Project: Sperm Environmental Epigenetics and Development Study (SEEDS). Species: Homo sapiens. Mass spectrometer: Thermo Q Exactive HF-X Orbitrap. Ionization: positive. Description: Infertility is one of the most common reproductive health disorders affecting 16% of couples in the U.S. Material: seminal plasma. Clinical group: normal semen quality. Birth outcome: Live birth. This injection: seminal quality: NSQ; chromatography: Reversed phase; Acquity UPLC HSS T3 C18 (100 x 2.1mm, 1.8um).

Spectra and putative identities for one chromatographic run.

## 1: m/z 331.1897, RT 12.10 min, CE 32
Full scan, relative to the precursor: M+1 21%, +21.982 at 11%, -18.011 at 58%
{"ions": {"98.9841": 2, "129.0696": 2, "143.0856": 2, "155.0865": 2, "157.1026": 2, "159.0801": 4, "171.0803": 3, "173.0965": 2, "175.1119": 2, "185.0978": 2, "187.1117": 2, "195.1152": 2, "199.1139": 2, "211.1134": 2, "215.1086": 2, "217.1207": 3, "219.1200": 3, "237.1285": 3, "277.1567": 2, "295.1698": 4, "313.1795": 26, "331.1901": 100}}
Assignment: Ion formula C20H27O4+; adduct and structure open.
Annotated peaks: 331.1901: C20H27O4+ (precursor) | 313.1795: C20H25O3+ (H2O lost) | 295.1698: C20H23O2+ (2 H2O lost) | 237.1285: C17H17O+ (C3H10O3 lost) | 187.1117: C13H15O+ | 175.1119: C12H15O+ | 173.0965: C12H13O+ | 171.0803: C12H11O+ | 159.0801: C11H11O+ | 155.0865: C12H11+ | 143.0856: C11H11+ | 129.0696: C10H9+

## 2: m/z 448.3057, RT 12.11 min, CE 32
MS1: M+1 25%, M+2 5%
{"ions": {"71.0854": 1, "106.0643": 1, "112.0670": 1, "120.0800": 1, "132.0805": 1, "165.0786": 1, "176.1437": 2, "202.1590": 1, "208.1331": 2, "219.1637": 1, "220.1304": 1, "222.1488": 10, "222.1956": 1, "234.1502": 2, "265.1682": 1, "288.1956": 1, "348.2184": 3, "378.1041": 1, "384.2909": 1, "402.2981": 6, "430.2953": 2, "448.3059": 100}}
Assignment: Ion formula C26H42NO5+; adduct and structure open.
Annotated peaks: 448.3059: C26H42NO5+ (precursor) | 430.2953: C26H40NO4+ (H2O lost) | 384.2909: C25H38NO2+ (CH2O2 + H2O lost) | 348.2184: C20H30NO4+ | 288.1956: C18H26NO2+ | 265.1682: C15H23NO3+• | 222.1488: C13H20NO2+ | 208.1331: C12H18NO2+ | 202.1590: C14H20N+ | 176.1437: C12H18N+ | 165.0786: C9H11NO2+• | 132.0805: C9H10N+ | 120.0800: C8H10N+ | 106.0643: C7H8N+ | 71.0854: C5H11+

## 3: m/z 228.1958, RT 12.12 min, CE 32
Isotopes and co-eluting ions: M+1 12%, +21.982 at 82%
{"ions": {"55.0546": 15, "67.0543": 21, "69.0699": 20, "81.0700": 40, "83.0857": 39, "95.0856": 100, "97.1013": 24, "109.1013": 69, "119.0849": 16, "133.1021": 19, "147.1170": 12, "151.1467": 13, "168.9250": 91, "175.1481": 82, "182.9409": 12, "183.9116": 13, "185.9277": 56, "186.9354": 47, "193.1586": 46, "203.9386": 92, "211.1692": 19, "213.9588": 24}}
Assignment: Ion formula C13H26NO2+; adduct and structure open.
Annotated peaks: 211.1692: C13H23O2+ (NH3 lost) | 193.1586: C13H21O+ (H2O + NH3 lost) | 175.1481: C13H19+ (2 H2O + NH3 lost) | 147.1170: C11H15+ (C2H11NO2 lost) | 133.1021: C10H13+ (C3H13NO2 lost) | 119.0849: C9H11+ | 109.1013: C8H13+ | 97.1013: C7H13+ | 95.0856: C7H11+ | 83.0857: C6H11+ | 81.0700: C6H9+ | 69.0699: C5H9+ | 67.0543: C5H7+ | 55.0546: C4H7+

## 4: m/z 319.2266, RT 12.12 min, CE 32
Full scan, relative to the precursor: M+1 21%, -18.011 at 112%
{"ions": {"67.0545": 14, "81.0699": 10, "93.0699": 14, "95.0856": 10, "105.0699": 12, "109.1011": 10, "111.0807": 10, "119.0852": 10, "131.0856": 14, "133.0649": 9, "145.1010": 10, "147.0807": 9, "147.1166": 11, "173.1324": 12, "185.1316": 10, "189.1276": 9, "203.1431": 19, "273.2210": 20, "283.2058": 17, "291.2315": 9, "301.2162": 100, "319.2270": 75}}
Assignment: Ion formula C20H31O3+; adduct and structure open.
Annotated peaks: 319.2270: C20H31O3+ (precursor) | 301.2162: C20H29O2+ (H2O lost) | 291.2315: C19H31O2+ (CO lost) | 283.2058: C20H27O+ (2 H2O lost) | 273.2210: C19H29O+ (CH2O2 lost) | 203.1431: C14H19O+ | 189.1276: C13H17O+ | 173.1324: C13H17+ | 147.1166: C11H15+ | 147.0807: C10H11O+ | 145.1010: C11H13+ | 133.0649: C9H9O+ | 131.0856: C10H11+ | 119.0852: C9H11+ | 111.0807: C7H11O+ | 109.1011: C8H13+ | 105.0699: C8H9+ | 95.0856: C7H11+ | 93.0699: C7H9+ | 81.0699: C6H9+ | 67.0545: C5H7+

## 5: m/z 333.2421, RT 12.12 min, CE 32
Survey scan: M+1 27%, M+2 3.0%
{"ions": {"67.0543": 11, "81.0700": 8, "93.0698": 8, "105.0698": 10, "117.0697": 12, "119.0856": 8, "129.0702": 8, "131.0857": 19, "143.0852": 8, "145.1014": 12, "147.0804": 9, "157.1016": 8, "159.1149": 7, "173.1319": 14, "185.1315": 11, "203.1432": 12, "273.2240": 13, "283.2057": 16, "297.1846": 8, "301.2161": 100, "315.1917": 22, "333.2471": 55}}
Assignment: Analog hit: Prostaglandin A1 | CCCCCC(O)C=CC1C=CC(=O)C1CCCCCCC(=O)O | [M+H-H2O]+ | delta +14.0157 | +CH2. (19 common, 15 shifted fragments) That gives C21H33O3+. Most simply one more CH2 (methylated form or homolog), position undetermined. Treat the relationship as a lead only.
Annotated peaks: 301.2161: C20H29O2+ (CH4O lost) | 283.2057: C20H27O+ (CH6O2 lost) | 203.1432: C14H19O+ | 173.1319: C13H17+ | 157.1016: C12H13+ | 147.0804: C10H11O+ | 145.1014: C11H13+ | 143.0852: C11H11+ | 131.0857: C10H11+ | 129.0702: C10H9+ | 119.0856: C9H11+ | 117.0697: C9H9+ | 105.0698: C8H9+ | 93.0698: C7H9+ | 81.0700: C6H9+ | 67.0543: C5H7+

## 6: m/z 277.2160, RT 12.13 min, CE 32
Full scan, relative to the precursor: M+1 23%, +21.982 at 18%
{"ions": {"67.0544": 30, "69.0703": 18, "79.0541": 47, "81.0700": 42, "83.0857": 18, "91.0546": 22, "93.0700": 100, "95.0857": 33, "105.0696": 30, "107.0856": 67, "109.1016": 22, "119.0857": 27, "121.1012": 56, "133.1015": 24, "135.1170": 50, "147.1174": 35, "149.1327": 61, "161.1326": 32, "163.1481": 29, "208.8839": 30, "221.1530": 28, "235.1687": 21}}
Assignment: Lipid FA 18:3;O (C18H30O3, [M+H-H2O]+), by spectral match.
Annotated peaks: 235.1687: C15H23O2+ (C3H6 lost) | 221.1530: C14H21O2+ (C4H8 lost) | 163.1481: C12H19+ | 161.1326: C12H17+ | 149.1327: C11H17+ | 147.1174: C11H15+ | 135.1170: C10H15+ | 133.1015: C10H13+ | 121.1012: C9H13+ | 119.0857: C9H11+ | 109.1016: C8H13+ | 107.0856: C8H11+ | 105.0696: C8H9+ | 95.0857: C7H11+ | 93.0700: C7H9+ | 91.0546: C7H7+ | 83.0857: C6H11+ | 81.0700: C6H9+ | 79.0541: C6H7+ | 69.0703: C5H9+ | 67.0544: C5H7+

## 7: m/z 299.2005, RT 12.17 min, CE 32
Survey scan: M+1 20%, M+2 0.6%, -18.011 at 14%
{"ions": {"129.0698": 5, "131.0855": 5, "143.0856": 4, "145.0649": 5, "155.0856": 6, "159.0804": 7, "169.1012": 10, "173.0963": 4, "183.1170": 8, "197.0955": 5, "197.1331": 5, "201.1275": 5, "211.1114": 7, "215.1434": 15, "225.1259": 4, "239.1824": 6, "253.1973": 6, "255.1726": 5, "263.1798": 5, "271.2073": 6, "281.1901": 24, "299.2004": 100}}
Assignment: Ion formula C20H27O2+; adduct and structure open. May be an in-source fragment.
Annotated peaks: 299.2004: C20H27O2+ (precursor) | 281.1901: C20H25O+ (H2O lost) | 263.1798: C20H23+ (2 H2O lost) | 215.1434: C15H19O+ (C5H8O lost) | 211.1114: C15H15O+ (C5H12O lost) | 201.1275: C14H17O+ (C6H10O lost) | 197.1331: C15H17+ | 197.0955: C14H13O+ | 183.1170: C14H15+ | 173.0963: C12H13O+ | 169.1012: C13H13+ | 159.0804: C11H11O+ | 155.0856: C12H11+ | 145.0649: C10H9O+ | 143.0856: C11H11+ | 131.0855: C10H11+ | 129.0698: C10H9+

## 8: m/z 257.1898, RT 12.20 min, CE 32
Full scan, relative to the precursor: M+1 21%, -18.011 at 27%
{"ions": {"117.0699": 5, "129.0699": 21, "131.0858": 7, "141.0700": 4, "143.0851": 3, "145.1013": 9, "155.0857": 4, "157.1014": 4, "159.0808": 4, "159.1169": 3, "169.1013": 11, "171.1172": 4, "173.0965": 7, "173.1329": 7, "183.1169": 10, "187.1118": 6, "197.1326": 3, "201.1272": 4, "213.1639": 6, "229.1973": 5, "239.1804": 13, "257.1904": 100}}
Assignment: Ion formula C18H25O+; adduct and structure open.
Annotated peaks: 257.1904: C18H25O+ (precursor) | 239.1804: C18H23+ (H2O lost) | 213.1639: C16H21+ (C2H4O lost) | 201.1272: C14H17O+ (C4H8 lost) | 197.1326: C15H17+ (C3H8O lost) | 187.1118: C13H15O+ (C5H10 lost) | 183.1169: C14H15+ (C4H10O lost) | 173.1329: C13H17+ (C5H8O lost) | 173.0965: C12H13O+ (C6H12 lost) | 171.1172: C13H15+ (C5H10O lost) | 169.1013: C13H13+ (C5H12O lost) | 159.1169: C12H15+ (C6H10O lost) | 159.0808: C11H11O+ (C7H14 lost) | 157.1014: C12H13+ | 155.0857: C12H11+ | 145.1013: C11H13+ | 143.0851: C11H11+ | 141.0700: C11H9+ | 131.0858: C10H11+ | 129.0699: C10H9+ | 117.0699: C9H9+

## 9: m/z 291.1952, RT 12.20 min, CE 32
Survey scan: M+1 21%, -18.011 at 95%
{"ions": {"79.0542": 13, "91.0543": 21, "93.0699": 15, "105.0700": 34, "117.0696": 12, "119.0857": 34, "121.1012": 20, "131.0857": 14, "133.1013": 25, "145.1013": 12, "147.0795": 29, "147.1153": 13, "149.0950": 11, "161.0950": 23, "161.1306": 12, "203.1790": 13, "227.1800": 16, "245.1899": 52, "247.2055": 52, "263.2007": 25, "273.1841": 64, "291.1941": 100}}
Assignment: Ion formula C18H27O3+; adduct and structure open.
Annotated peaks: 291.1941: C18H27O3+ (precursor) | 273.1841: C18H25O2+ (H2O lost) | 263.2007: C17H27O2+ (CO lost) | 247.2055: C17H27O+ (CO2 lost) | 245.1899: C17H25O+ (CH2O2 lost) | 227.1800: C17H23+ (CH2O2 + H2O lost) | 203.1790: C15H23+ (C3H4O3 lost) | 145.1013: C11H13+ | 133.1013: C10H13+ | 131.0857: C10H11+ | 121.1012: C9H13+ | 119.0857: C9H11+ | 117.0696: C9H9+ | 105.0700: C8H9+ | 93.0699: C7H9+ | 91.0543: C7H7+ | 79.0542: C6H7+

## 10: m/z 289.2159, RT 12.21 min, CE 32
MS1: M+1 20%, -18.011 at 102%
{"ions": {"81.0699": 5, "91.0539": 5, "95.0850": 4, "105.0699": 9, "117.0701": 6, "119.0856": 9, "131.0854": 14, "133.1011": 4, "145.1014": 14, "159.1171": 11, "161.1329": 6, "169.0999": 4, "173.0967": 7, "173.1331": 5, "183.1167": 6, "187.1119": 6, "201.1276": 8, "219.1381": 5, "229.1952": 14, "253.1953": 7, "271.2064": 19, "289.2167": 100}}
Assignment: Ion formula C19H29O2+; adduct and structure open.
Annotated peaks: 289.2167: C19H29O2+ (precursor) | 271.2064: C19H27O+ (H2O lost) | 253.1953: C19H25+ (2 H2O lost) | 229.1952: C17H25+ (C2H4O2 lost) | 219.1381: C14H19O2+ (C5H10 lost) | 201.1276: C14H17O+ (C5H12O lost) | 187.1119: C13H15O+ | 173.1331: C13H17+ | 173.0967: C12H13O+ | 161.1329: C12H17+ | 159.1171: C12H15+ | 145.1014: C11H13+ | 133.1011: C10H13+ | 131.0854: C10H11+ | 119.0856: C9H11+ | 117.0701: C9H9+ | 105.0699: C8H9+ | 95.0850: C7H11+ | 91.0539: C7H7+ | 81.0699: C6H9+

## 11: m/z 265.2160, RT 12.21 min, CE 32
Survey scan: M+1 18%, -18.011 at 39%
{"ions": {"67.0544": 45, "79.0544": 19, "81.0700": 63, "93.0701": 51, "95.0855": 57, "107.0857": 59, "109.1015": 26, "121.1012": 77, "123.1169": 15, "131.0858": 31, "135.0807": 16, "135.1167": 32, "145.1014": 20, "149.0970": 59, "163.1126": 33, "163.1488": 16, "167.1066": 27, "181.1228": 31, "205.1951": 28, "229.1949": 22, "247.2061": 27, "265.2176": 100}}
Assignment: Ion formula C17H29O2+; adduct and structure open. Class: Fatty Acyls.
Annotated peaks: 265.2176: C17H29O2+ (precursor) | 247.2061: C17H27O+ (H2O lost) | 229.1949: C17H25+ (2 H2O lost) | 205.1951: C15H25+ (C2H4O2 lost) | 181.1228: C11H17O2+ (C6H12 lost) | 167.1066: C10H15O2+ (C7H14 lost) | 163.1488: C12H19+ | 163.1126: C11H15O+ | 149.0970: C10H13O+ | 145.1014: C11H13+ | 135.1167: C10H15+ | 135.0807: C9H11O+ | 131.0858: C10H11+ | 123.1169: C9H15+ | 121.1012: C9H13+ | 109.1015: C8H13+ | 107.0857: C8H11+ | 95.0855: C7H11+ | 93.0701: C7H9+ | 81.0700: C6H9+ | 79.0544: C6H7+ | 67.0544: C5H7+

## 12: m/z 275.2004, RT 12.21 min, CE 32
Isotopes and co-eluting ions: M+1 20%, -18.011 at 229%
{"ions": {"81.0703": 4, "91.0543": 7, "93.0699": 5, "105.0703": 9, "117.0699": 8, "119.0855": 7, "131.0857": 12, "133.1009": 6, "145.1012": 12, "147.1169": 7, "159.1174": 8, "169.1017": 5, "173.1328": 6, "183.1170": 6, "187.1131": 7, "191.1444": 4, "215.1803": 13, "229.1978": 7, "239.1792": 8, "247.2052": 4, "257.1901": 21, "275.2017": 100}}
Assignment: Ion formula C18H27O2+; adduct and structure open.
Annotated peaks: 275.2017: C18H27O2+ (precursor) | 257.1901: C18H25O+ (H2O lost) | 247.2052: C17H27O+ (CO lost) | 239.1792: C18H23+ (2 H2O lost) | 215.1803: C16H23+ (C2H4O2 lost) | 173.1328: C13H17+ | 159.1174: C12H15+ | 147.1169: C11H15+ | 145.1012: C11H13+ | 133.1009: C10H13+ | 131.0857: C10H11+ | 119.0855: C9H11+ | 117.0699: C9H9+ | 105.0703: C8H9+ | 93.0699: C7H9+ | 91.0543: C7H7+ | 81.0703: C6H9+

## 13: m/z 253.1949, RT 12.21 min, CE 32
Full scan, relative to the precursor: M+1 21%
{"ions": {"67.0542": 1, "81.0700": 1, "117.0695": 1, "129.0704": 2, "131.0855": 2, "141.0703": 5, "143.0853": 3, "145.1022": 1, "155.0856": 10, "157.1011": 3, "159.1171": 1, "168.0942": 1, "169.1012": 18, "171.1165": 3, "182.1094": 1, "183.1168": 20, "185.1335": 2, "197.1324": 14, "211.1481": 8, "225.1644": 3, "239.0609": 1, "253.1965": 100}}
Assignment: Ion formula C19H25+; adduct and structure open.
Annotated peaks: 253.1965: C19H25+ (precursor) | 225.1644: C17H21+ (C2H4 lost) | 211.1481: C16H19+ (C3H6 lost) | 197.1324: C15H17+ (C4H8 lost) | 185.1335: C14H17+ (C5H8 lost) | 183.1168: C14H15+ (C5H10 lost) | 171.1165: C13H15+ (C6H10 lost) | 169.1012: C13H13+ (C6H12 lost) | 159.1171: C12H15+ (C7H10 lost) | 157.1011: C12H13+ (C7H12 lost) | 155.0856: C12H11+ (C7H14 lost) | 145.1022: C11H13+ | 143.0853: C11H11+ | 141.0703: C11H9+ | 131.0855: C10H11+ | 129.0704: C10H9+ | 117.0695: C9H9+ | 81.0700: C6H9+ | 67.0542: C5H7+

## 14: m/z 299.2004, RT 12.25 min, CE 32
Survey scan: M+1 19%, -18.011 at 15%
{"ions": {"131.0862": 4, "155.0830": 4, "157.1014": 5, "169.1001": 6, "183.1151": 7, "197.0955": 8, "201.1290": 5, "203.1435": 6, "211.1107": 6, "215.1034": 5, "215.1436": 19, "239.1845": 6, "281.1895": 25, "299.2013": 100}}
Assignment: Ion formula C20H27O2+; adduct and structure open.
Annotated peaks: 299.2013: C20H27O2+ (precursor) | 281.1895: C20H25O+ (H2O lost) | 215.1436: C15H19O+ (C5H8O lost) | 203.1435: C14H19O+ (C6H8O lost) | 197.0955: C14H13O+ | 157.1014: C12H13+ | 131.0862: C10H11+
Structure candidates for C20H26O2 [M+H]+, most likely first: Norethynodrel, C#CC1(O)CCC2C3CCC4=C(CCC(=O)C4)C3CCC21C: 30% | other: 70%

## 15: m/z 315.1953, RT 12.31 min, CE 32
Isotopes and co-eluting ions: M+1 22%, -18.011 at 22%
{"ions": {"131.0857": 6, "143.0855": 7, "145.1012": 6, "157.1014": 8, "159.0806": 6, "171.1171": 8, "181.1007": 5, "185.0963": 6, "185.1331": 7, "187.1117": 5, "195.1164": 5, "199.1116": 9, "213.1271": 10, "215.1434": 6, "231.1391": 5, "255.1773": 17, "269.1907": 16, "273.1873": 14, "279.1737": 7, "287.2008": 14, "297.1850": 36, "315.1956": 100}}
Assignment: Ion formula C20H27O3+; adduct and structure open.
Annotated peaks: 315.1956: C20H27O3+ (precursor) | 297.1850: C20H25O2+ (H2O lost) | 287.2008: C19H27O2+ (CO lost) | 279.1737: C20H23O+ (2 H2O lost) | 269.1907: C19H25O+ (CH2O2 lost) | 231.1391: C15H19O2+ (C5H8O lost) | 215.1434: C15H19O+ | 213.1271: C15H17O+ | 199.1116: C14H15O+ | 195.1164: C15H15+ | 187.1117: C13H15O+ | 185.1331: C14H17+ | 185.0963: C13H13O+ | 181.1007: C14H13+ | 171.1171: C13H15+ | 159.0806: C11H11O+ | 157.1014: C12H13+ | 145.1012: C11H13+ | 143.0855: C11H11+ | 131.0857: C10H11+
Structure candidates for C20H28O4 [M+H-H2O]+, most likely first: CCCCCC(=O)C=CC1C=CC(=O)C1CC=CCCCC(=O)O: 30% | CCCCC=C(O)C=CC1C(=O)C=CC1CC=CCCCC(=O)O: 21% | other: 49%

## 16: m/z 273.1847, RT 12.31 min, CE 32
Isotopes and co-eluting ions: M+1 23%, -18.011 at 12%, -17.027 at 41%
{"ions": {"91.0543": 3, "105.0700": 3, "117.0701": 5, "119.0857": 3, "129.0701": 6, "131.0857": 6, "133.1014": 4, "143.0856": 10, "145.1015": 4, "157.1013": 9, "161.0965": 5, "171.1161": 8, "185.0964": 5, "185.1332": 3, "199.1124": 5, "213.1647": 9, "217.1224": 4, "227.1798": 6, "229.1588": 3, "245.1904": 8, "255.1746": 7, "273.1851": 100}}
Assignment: Ion formula C18H25O2+; adduct and structure open.
Annotated peaks: 273.1851: C18H25O2+ (precursor) | 255.1746: C18H23O+ (H2O lost) | 245.1904: C17H25O+ (CO lost) | 229.1588: C16H21O+ (C2H4O lost) | 227.1798: C17H23+ (CH2O2 lost) | 217.1224: C14H17O2+ (C4H8 lost) | 213.1647: C16H21+ (C2H4O2 lost) | 199.1124: C14H15O+ (C4H10O lost) | 185.1332: C14H17+ (C4H8O2 lost) | 185.0964: C13H13O+ (C5H12O lost) | 171.1161: C13H15+ | 161.0965: C11H13O+ | 157.1013: C12H13+ | 145.1015: C11H13+ | 143.0856: C11H11+ | 133.1014: C10H13+ | 131.0857: C10H11+ | 129.0701: C10H9+ | 119.0857: C9H11+ | 117.0701: C9H9+ | 105.0700: C8H9+ | 91.0543: C7H7+

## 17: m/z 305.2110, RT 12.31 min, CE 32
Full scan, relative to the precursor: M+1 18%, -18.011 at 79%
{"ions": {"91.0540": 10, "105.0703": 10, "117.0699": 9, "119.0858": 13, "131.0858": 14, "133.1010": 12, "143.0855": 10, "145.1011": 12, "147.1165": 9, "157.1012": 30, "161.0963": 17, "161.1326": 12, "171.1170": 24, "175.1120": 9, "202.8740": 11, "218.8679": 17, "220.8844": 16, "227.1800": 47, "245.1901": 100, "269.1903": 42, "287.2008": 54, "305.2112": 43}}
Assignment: Ion formula C19H29O3+; adduct and structure open.
Annotated peaks: 305.2112: C19H29O3+ (precursor) | 287.2008: C19H27O2+ (H2O lost) | 269.1903: C19H25O+ (2 H2O lost) | 245.1901: C17H25O+ (C2H4O2 lost) | 227.1800: C17H23+ (C2H6O3 lost) | 175.1120: C12H15O+ | 171.1170: C13H15+ | 161.1326: C12H17+ | 161.0963: C11H13O+ | 157.1012: C12H13+ | 147.1165: C11H15+ | 145.1011: C11H13+ | 143.0855: C11H11+ | 133.1010: C10H13+ | 131.0858: C10H11+ | 119.0858: C9H11+ | 117.0699: C9H9+ | 105.0703: C8H9+ | 91.0540: C7H7+

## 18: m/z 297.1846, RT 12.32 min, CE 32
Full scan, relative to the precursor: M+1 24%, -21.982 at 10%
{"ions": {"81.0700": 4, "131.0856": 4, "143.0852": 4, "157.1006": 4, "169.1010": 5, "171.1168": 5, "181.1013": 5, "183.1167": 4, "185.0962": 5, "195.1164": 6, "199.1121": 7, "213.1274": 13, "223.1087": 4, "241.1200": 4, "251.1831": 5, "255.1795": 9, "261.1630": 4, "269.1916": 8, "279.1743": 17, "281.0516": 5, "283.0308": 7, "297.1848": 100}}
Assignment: Ion formula C20H25O2+; adduct and structure open.
Annotated peaks: 297.1848: C20H25O2+ (precursor) | 279.1743: C20H23O+ (H2O lost) | 213.1274: C15H17O+ (C5H8O lost) | 199.1121: C14H15O+ (C6H10O lost) | 195.1164: C15H15+ | 185.0962: C13H13O+ | 183.1167: C14H15+ | 181.1013: C14H13+ | 171.1168: C13H15+ | 169.1010: C13H13+ | 157.1006: C12H13+ | 143.0852: C11H11+ | 131.0856: C10H11+ | 81.0700: C6H9+

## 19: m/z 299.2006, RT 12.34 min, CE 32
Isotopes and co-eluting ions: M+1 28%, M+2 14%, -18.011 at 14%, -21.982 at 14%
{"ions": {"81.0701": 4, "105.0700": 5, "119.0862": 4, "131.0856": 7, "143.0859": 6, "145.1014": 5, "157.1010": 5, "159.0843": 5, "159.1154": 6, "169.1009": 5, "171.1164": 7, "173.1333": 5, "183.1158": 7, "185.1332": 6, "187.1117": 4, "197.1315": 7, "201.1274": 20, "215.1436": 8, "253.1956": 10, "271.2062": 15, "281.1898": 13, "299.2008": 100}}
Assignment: Ion formula C20H27O2+; adduct and structure open.
Annotated peaks: 299.2008: C20H27O2+ (precursor) | 281.1898: C20H25O+ (H2O lost) | 271.2062: C19H27O+ (CO lost) | 253.1956: C19H25+ (CH2O2 lost) | 215.1436: C15H19O+ (C5H8O lost) | 201.1274: C14H17O+ (C6H10O lost) | 187.1117: C13H15O+ | 185.1332: C14H17+ | 173.1333: C13H17+ | 171.1164: C13H15+ | 169.1009: C13H13+ | 157.1010: C12H13+ | 145.1014: C11H13+ | 143.0859: C11H11+ | 131.0856: C10H11+ | 119.0862: C9H11+ | 105.0700: C8H9+ | 81.0701: C6H9+

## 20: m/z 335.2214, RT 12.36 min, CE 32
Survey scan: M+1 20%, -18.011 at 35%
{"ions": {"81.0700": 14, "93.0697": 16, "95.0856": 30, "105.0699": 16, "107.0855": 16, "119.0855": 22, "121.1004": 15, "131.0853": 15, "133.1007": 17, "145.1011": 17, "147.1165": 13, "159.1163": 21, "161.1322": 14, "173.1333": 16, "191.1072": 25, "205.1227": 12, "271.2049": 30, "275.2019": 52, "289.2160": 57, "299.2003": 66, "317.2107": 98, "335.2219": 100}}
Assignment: Ion formula C20H31O4+; adduct and structure open.
Annotated peaks: 335.2219: C20H31O4+ (precursor) | 317.2107: C20H29O3+ (H2O lost) | 299.2003: C20H27O2+ (2 H2O lost) | 289.2160: C19H29O2+ (CH2O2 lost) | 271.2049: C19H27O+ (CH2O2 + H2O lost) | 205.1227: C13H17O2+ | 191.1072: C12H15O2+ | 173.1333: C13H17+ | 161.1322: C12H17+ | 159.1163: C12H15+ | 147.1165: C11H15+ | 145.1011: C11H13+ | 133.1007: C10H13+ | 131.0853: C10H11+ | 121.1004: C9H13+ | 119.0855: C9H11+ | 107.0855: C8H11+ | 105.0699: C8H9+ | 95.0856: C7H11+ | 93.0697: C7H9+ | 81.0700: C6H9+
